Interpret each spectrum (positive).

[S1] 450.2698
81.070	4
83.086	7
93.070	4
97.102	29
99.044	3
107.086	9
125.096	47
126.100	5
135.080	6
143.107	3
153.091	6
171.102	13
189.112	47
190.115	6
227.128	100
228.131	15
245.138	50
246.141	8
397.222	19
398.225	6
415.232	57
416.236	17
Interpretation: Ion formula probably C21H40NO9+. Retention 243 s.
Peaks:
415.232: C21H35O8+ (loss of H2O + NH3)
397.222: C21H33O7+ (loss of 2 H2O + NH3)
245.138: C12H21O5+
227.128: C12H19O4+
189.112: C9H17O4+
171.102: C9H15O3+
153.091: C9H13O2+
107.086: C8H11+
97.102: C7H13+
83.086: C6H11+

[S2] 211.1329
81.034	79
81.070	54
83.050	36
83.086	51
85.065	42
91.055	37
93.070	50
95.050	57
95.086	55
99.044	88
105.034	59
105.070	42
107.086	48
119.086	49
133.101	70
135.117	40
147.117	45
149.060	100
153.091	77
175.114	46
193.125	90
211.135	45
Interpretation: Likely formula C12H18O3 ([M+H]+, ion C12H19O3+). Estimated probability 0.94. Retention 244 s.
Peaks:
211.135: C12H19O3+ precursor
153.091: C9H13O2+ (loss of C3H6O)
149.060: C9H9O2+ (loss of C3H10O)
147.117: C11H15+ (loss of CH2O2 + H2O)
135.117: C10H15+ (loss of C2H4O3)
119.086: C9H11+ (loss of C3H8O3)
107.086: C8H11+ (loss of C4H8O3)
105.070: C8H9+ (loss of C4H10O3)
105.034: C7H5O+ (loss of C5H14O2)
99.044: C5H7O2+ (loss of C7H12O)
95.086: C7H11+ (loss of C5H8O3)
95.050: C6H7O+ (loss of C6H12O2)
93.070: C7H9+ (loss of C5H10O3)
91.055: C7H7+ (loss of C5H12O3)
85.065: C5H9O+ (loss of C7H10O2)
83.086: C6H11+ (loss of C6H8O3)
83.050: C5H7O+ (loss of C7H12O2)
81.070: C6H9+ (loss of C6H10O3)
81.034: C5H5O+ (loss of C7H14O2)

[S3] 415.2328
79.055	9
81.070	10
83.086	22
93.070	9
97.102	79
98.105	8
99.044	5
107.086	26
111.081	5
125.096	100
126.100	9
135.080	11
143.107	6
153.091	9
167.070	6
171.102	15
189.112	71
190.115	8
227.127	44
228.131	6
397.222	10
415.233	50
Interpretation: The ion is C21H35O8+. Estimated probability 0.94. Retention 245 s.
Peaks:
415.233: C21H35O8+ precursor
397.222: C21H33O7+ (loss of H2O)
227.127: C12H19O4+ (loss of C9H16O4)
189.112: C9H17O4+
171.102: C9H15O3+
167.070: C9H11O3+
153.091: C9H13O2+
143.107: C8H15O2+
111.081: C7H11O+
107.086: C8H11+
99.044: C5H7O2+
97.102: C7H13+
93.070: C7H9+
83.086: C6H11+
81.070: C6H9+
79.055: C6H7+

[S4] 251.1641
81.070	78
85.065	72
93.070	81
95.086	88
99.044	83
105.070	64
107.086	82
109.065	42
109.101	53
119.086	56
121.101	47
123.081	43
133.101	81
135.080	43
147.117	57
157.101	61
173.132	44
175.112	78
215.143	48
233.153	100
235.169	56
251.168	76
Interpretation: No confident match or formula. Retention 252 s.

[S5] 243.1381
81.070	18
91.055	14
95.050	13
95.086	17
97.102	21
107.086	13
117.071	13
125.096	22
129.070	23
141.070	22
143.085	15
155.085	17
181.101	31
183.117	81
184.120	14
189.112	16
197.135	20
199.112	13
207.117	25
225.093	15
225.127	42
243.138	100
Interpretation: The ion is C16H19O2+. Estimated probability 0.99. Retention 252 s.
Peaks:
243.138: C16H19O2+ precursor
225.127: C16H17O+ (loss of H2O)
207.117: C16H15+ (loss of 2 H2O)
199.112: C14H15O+ (loss of C2H4O)
183.117: C14H15+ (loss of C2H4O2)
181.101: C14H13+ (loss of C2H6O2)
155.085: C12H11+ (loss of C4H8O2)
143.085: C11H11+ (loss of C5H8O2)
141.070: C11H9+ (loss of C5H10O2)
129.070: C10H9+ (loss of C6H10O2)
107.086: C8H11+ (loss of C8H8O2)
97.102: C7H13+ (loss of C9H6O2)
95.086: C7H11+ (loss of C9H8O2)
95.050: C6H7O+ (loss of C10H12O)
91.055: C7H7+ (loss of C9H12O2)
81.070: C6H9+ (loss of C10H10O2)

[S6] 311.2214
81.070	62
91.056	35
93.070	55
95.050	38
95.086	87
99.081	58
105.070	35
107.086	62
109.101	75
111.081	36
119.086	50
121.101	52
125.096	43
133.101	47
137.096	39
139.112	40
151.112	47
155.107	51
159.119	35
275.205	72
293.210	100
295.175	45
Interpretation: The ion is C18H31O4+. Estimated probability 1.00. Retention 254 s.
Peaks:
293.210: C18H29O3+ (loss of H2O)
155.107: C9H15O2+ (loss of C9H16O2)
151.112: C10H15O+ (loss of C8H16O3)
139.112: C9H15O+ (loss of C9H16O3)
137.096: C9H13O+ (loss of C9H18O3)
119.086: C9H11+ (loss of C9H20O4)
111.081: C7H11O+
109.101: C8H13+
107.086: C8H11+
105.070: C8H9+
99.081: C6H11O+
95.086: C7H11+
95.050: C6H7O+
93.070: C7H9+
81.070: C6H9+

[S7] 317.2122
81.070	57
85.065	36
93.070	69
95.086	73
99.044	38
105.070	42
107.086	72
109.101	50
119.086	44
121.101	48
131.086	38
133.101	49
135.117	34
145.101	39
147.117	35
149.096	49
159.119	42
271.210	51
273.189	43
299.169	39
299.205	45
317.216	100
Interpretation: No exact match. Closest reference: FA 18:4;O ([M+H-H2O]+ 275.2006), shifted by +42.0106 (+C2H2O). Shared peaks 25, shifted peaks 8. That gives C20H29O3+. The link is tentative. Retention 256 s.
Peaks:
147.117: C11H15+ (loss of C9H14O3)
145.101: C11H13+ (loss of C9H16O3)
135.117: C10H15+ (loss of C10H14O3)
131.086: C10H11+ (loss of C10H18O3)
119.086: C9H11+ (loss of C11H18O3)
109.101: C8H13+
107.086: C8H11+
105.070: C8H9+
99.044: C5H7O2+
95.086: C7H11+
93.070: C7H9+
81.070: C6H9+

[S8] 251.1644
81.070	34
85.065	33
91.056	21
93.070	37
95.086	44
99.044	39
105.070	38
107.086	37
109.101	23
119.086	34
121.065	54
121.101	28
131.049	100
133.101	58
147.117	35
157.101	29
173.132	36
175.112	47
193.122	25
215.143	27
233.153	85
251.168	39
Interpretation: The ion is C15H23O3+. Estimated probability 1.00. Retention 258 s.
Peaks:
233.153: C15H21O2+ (loss of H2O)
215.143: C15H19O+ (loss of 2 H2O)
193.122: C12H17O2+ (loss of C3H6O)
175.112: C12H15O+ (loss of C3H8O2)
173.132: C13H17+ (loss of C2H6O3)
157.101: C12H13+ (loss of C3H10O3)
147.117: C11H15+ (loss of C4H8O3)
131.049: C9H7O+ (loss of C6H16O2)
121.065: C8H9O+ (loss of C7H14O2)
119.086: C9H11+ (loss of C6H12O3)
109.101: C8H13+ (loss of C7H10O3)
107.086: C8H11+ (loss of C7H12O3)
105.070: C8H9+ (loss of C7H14O3)
99.044: C5H7O2+ (loss of C10H16O)
95.086: C7H11+ (loss of C8H12O3)
93.070: C7H9+ (loss of C8H14O3)
85.065: C5H9O+ (loss of C10H14O2)
81.070: C6H9+ (loss of C9H14O3)

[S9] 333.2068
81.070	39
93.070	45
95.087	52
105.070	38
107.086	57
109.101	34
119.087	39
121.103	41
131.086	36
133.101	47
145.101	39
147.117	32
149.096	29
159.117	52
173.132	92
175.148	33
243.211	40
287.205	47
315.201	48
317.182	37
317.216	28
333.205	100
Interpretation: The ion is C20H29O4+. Class: Prenol lipids. Estimated probability 1.00. Retention 260 s.
Peaks:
333.205: C20H29O4+ precursor
243.211: C18H27+ (loss of C2H2O4)
175.148: C13H19+ (loss of C7H10O4)
173.132: C13H17+ (loss of C7H12O4)
159.117: C12H15+ (loss of C8H14O4)
147.117: C11H15+ (loss of C9H14O4)
145.101: C11H13+ (loss of C9H16O4)
131.086: C10H11+
109.101: C8H13+
107.086: C8H11+
105.070: C8H9+
93.070: C7H9+
81.070: C6H9+

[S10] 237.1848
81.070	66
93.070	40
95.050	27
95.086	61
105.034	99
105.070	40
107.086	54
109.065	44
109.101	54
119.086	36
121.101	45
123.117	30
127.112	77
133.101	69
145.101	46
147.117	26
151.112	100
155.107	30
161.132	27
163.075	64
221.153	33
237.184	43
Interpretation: The ion is C15H25O2+. Estimated probability 1.00. Retention 261 s.
Peaks:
237.184: C15H25O2+ precursor
221.153: C14H21O2+ (loss of CH4)
161.132: C12H17+ (loss of C3H8O2)
155.107: C9H15O2+ (loss of C6H10)
151.112: C10H15O+ (loss of C5H10O)
147.117: C11H15+ (loss of C4H10O2)
127.112: C8H15O+ (loss of C7H10O)
123.117: C9H15+ (loss of C6H10O2)
119.086: C9H11+ (loss of C6H14O2)
109.101: C8H13+ (loss of C7H12O2)
109.065: C7H9O+ (loss of C8H16O)
107.086: C8H11+ (loss of C7H14O2)
105.070: C8H9+ (loss of C7H16O2)
105.034: C7H5O+ (loss of C8H20O)
95.086: C7H11+ (loss of C8H14O2)
95.050: C6H7O+ (loss of C9H18O)
93.070: C7H9+ (loss of C8H16O2)
81.070: C6H9+ (loss of C9H16O2)

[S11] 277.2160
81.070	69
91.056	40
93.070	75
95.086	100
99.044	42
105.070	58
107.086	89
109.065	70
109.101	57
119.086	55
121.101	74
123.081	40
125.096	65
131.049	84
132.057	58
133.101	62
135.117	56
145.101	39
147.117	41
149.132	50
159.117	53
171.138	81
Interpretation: The ion is C18H29O2+. Estimated probability 1.00. Retention 263 s.
Peaks:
171.138: C10H19O2+ (loss of C8H10)
159.117: C12H15+ (loss of C6H14O2)
149.132: C11H17+ (loss of C7H12O2)
147.117: C11H15+ (loss of C7H14O2)
145.101: C11H13+ (loss of C7H16O2)
135.117: C10H15+ (loss of C8H14O2)
132.057: C9H8O+•
131.049: C9H7O+ (loss of C9H22O)
119.086: C9H11+ (loss of C9H18O2)
109.101: C8H13+ (loss of C10H16O2)
109.065: C7H9O+ (loss of C11H20O)
107.086: C8H11+ (loss of C10H18O2)
105.070: C8H9+ (loss of C10H20O2)
99.044: C5H7O2+ (loss of C13H22)
95.086: C7H11+ (loss of C11H18O2)
93.070: C7H9+ (loss of C11H20O2)
81.070: C6H9+ (loss of C12H20O2)

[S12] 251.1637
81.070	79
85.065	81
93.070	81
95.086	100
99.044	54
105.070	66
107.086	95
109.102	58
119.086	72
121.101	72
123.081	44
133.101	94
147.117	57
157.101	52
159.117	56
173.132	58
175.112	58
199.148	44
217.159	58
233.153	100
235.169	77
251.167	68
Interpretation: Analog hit: 5-hydroxyculmorin | CC1(C)C(O)CCC2(C)C3C(O)CC2(C)C(O)C31 | [M+H-H2O]+ | delta +13.9793 | +O -H2. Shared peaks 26, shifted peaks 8. Ion formula C15H23O3+. Treat the relationship as a lead only. Retention 263 s.
Peaks:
233.153: C15H21O2+ (loss of H2O)
175.112: C12H15O+ (loss of C3H8O2)
173.132: C13H17+ (loss of C2H6O3)
159.117: C12H15+ (loss of C3H8O3)
147.117: C11H15+ (loss of C4H8O3)
119.086: C9H11+ (loss of C6H12O3)
109.102: C8H13+ (loss of C7H10O3)
107.086: C8H11+ (loss of C7H12O3)
105.070: C8H9+ (loss of C7H14O3)
99.044: C5H7O2+ (loss of C10H16O)
95.086: C7H11+ (loss of C8H12O3)
93.070: C7H9+ (loss of C8H14O3)
85.065: C5H9O+ (loss of C10H14O2)
81.070: C6H9+ (loss of C9H14O3)

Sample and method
Organism listed for the study: Bike
MS platform: Q Exactive
Study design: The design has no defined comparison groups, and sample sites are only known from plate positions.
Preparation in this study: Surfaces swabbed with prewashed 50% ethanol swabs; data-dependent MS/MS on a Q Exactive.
Extract: 50% ethanol swab
Setting: bike and helmet surfaces
Material: swab of bike, helmet or lock surface
Data set: Wide MS Course Human Habitat Group 1
MassIVE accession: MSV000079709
